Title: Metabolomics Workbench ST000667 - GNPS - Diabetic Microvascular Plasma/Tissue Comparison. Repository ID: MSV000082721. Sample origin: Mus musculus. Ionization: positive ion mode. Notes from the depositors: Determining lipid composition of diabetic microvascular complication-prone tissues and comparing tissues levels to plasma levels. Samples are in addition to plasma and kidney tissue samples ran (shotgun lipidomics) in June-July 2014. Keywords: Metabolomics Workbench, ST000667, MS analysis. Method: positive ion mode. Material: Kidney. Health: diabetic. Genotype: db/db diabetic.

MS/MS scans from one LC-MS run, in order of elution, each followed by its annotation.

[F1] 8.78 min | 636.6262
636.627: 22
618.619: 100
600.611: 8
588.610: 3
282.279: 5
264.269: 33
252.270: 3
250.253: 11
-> Fragments: 618.619 C41H80NO2+, 264.269 C18H34N+. Lipid: Cer 41:1;O2 (C41H81NO3, [M+H]+).

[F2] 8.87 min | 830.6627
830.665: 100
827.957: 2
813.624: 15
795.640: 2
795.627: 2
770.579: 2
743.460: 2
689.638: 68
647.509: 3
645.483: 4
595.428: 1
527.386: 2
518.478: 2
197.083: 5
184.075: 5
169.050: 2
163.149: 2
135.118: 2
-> Fragments: 645.483 C36H70O7P+, 197.083 C10H13O4+. The ion is C47H93NO8P+.

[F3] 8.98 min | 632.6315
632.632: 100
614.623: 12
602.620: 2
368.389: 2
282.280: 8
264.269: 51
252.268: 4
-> Main product ions: 614.623 C42H80NO+, 282.280 C18H36NO+, 264.269 C18H34N+. The ion is C42H82NO2+. Class: Sphingolipids.

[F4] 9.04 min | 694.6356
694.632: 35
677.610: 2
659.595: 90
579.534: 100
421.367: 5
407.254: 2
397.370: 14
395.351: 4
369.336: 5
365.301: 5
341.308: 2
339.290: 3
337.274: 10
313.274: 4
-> Fragments: 659.595 C43H79O4+, 579.534 C37H71O4+, 397.370 C25H49O3+, 337.274 C21H37O3+. Ion C43H84NO5+, likely [M+NH4]+ of C43H80O5; structure open.

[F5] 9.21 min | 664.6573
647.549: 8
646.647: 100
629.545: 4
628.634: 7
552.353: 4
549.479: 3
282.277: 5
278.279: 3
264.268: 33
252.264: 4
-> Fragments: 646.647 C43H84NO2+, 264.268 C18H34N+. Fragments are those of a ceramide. Mass fits Cer 18:1;O2/25:0, C43H85NO3, as [M+H]+. Double-bond positions are not determined.

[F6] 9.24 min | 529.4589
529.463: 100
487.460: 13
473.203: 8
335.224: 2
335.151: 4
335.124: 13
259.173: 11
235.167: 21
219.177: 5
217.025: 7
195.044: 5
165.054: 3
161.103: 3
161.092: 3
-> No annotation.

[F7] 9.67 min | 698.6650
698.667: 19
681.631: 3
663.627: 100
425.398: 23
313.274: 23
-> Fragment formulas: 663.627 C43H83O4+, 425.398 C27H53O3+, 313.274 C19H37O3+. [M+NH4]+ of DG 16:0_24:0, C43H84O5 (rule-based lipid annotation). The spectrum gives chain length, not branching or attachment site.

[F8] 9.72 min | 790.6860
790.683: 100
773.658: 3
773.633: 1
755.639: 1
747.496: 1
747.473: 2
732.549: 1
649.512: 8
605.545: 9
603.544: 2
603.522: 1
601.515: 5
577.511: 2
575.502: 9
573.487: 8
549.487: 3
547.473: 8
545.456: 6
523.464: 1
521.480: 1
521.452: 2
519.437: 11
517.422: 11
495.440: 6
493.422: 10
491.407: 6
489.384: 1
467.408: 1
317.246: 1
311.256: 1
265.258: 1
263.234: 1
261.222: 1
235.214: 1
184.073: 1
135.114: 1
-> Main product ions: 575.502 C37H67O4+, 547.473 C35H63O4+. The ion is best explained as C49H92NO6+.

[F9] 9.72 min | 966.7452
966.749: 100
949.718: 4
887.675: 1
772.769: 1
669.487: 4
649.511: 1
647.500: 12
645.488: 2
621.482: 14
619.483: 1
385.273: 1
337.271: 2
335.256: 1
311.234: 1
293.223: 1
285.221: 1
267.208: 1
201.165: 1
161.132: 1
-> Peaks explained: 669.487 C45H65O4+, 645.488 C43H65O4+, 201.165 C15H21+. The ion is C63H100NO6+. Class: Glycerolipids.

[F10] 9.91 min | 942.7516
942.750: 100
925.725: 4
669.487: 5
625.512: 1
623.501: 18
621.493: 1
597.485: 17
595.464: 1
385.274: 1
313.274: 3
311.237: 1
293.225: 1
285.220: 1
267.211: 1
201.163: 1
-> Fragments: 925.725 C61H97O6+, 669.487 C45H65O4+, 623.501 C41H67O4+, 597.485 C39H65O4+, 313.274 C19H37O3+, 311.237 C22H31O+. Level 3: TG 58:11 | C61H96O6 | [M+NH4]+.

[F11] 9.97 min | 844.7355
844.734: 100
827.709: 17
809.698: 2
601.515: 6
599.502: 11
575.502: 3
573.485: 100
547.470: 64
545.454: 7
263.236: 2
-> Fragment formulas: 827.709 C53H95O6+, 599.502 C39H67O4+, 573.485 C37H65O4+, 547.470 C35H63O4+, 545.454 C35H61O4+. Level 3: TG 50:4 | C53H94O6 | [M+NH4]+.

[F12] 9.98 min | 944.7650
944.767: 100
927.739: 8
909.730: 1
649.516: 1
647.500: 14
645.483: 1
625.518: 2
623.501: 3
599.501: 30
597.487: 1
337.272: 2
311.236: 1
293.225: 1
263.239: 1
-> Fragment formulas: 927.739 C61H99O6+, 625.518 C41H69O4+, 623.501 C41H67O4+, 599.501 C39H67O4+, 311.236 C22H31O+. Level 3: TG 58:10 | C61H98O6 | [M+NH4]+. Sum composition; the individual chains are not resolved.

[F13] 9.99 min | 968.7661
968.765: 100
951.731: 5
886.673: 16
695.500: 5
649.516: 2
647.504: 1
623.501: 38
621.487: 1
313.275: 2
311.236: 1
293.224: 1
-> [M+NH4]+ of TG 60:12, C63H98O6 (rule-based lipid annotation). Only the total of carbons and double bonds is known.

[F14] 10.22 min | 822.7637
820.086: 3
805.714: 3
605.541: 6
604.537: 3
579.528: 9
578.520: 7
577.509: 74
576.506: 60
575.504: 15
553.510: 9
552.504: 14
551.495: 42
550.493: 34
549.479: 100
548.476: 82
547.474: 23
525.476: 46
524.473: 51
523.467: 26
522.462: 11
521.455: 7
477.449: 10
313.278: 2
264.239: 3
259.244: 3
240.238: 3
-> Unknown.

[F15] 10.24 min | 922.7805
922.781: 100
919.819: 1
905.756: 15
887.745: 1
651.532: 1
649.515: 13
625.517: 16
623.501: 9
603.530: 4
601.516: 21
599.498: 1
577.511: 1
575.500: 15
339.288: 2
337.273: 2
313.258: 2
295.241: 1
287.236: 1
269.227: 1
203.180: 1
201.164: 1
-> Fragments: 905.756 C59H101O6+, 625.517 C41H69O4+. triacylglycerol; TG 56:7; C59H100O6; [M+NH4]+. Only the total of carbons and double bonds is known.

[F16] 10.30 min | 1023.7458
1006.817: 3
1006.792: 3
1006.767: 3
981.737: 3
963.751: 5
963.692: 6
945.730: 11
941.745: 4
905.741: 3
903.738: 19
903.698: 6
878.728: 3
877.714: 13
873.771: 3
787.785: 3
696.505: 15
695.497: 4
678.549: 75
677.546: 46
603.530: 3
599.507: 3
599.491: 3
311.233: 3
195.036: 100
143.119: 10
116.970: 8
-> No annotation.

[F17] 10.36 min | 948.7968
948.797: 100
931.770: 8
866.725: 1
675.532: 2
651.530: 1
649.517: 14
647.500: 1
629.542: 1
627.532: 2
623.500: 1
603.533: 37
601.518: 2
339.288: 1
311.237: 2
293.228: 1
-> Lipid: TG 58:8 (C61H102O6, [M+NH4]+).

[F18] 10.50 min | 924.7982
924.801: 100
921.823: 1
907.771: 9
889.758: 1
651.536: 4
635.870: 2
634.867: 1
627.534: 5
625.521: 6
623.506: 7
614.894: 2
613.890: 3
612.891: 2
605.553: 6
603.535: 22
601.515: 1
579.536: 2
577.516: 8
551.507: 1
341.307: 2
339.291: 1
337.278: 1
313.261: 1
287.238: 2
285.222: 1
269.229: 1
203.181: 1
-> Fragments: 907.771 C59H103O6+, 603.535 C39H71O4+. Lipid: TG 56:6 (C59H102O6, [M+NH4]+). Only the total of carbons and double bonds is known.
